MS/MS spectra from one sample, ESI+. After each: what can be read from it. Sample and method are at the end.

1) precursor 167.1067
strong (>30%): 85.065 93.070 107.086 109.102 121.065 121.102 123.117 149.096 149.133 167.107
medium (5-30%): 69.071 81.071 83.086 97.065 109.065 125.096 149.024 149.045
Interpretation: Fragment formulas: 123.117 C9H15+, 121.102 C9H13+, 121.065 C8H9O+, 107.086 C8H11+, 93.070 C7H9+, 85.065 C5H9O+. Composition C10H15O2+; not identified further. Observed at 821 s.

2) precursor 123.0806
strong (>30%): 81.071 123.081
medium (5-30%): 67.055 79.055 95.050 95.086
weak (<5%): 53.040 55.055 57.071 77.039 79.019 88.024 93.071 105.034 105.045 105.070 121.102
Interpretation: Composition C8H11O+; not identified further. Observed at 821 s.

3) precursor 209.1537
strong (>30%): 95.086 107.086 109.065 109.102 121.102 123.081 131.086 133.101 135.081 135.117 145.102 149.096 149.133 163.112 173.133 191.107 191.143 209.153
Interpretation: Composition C13H21O2+; not identified further. Observed at 821 s.

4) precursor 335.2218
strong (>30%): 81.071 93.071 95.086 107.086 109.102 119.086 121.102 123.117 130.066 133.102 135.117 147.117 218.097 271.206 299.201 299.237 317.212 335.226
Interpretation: Composition C20H31O4+; not identified further. Observed at 822 s.
Possible structures for C20H30O4 [M+H]+ (probability): 0.08 CC1(C(=O)O)CCCC2(C)C3CCC4CC3(CCC12)CC4C(=O)O | 0.06 C=C1C(O)CCC2C1(C)CCC(C)C2(C)CCC1=CC(=O)OC1O | 0.04 CC1(C)CCCC2(C)C1CCC13C(O)OC4OC(=O)C(CCC21)C43 | 0.82 not listed

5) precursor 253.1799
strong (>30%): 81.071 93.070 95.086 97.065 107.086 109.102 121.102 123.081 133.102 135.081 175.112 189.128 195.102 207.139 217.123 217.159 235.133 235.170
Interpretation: Composition C15H25O3+; not identified further. Observed at 822 s.

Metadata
Organism or sample type: Mus musculus
Mass spectrometer: Q-Exactive
Study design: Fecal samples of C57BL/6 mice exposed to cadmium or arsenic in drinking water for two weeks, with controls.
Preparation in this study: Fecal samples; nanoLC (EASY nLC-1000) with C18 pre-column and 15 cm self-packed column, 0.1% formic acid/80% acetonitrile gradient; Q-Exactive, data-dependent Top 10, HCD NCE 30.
Strain: C57BL/6
Time: 2 weeks exposure
Method: nanoLC Q-Exactive positive DDA
Material: feces
Medium: drinking water
Title: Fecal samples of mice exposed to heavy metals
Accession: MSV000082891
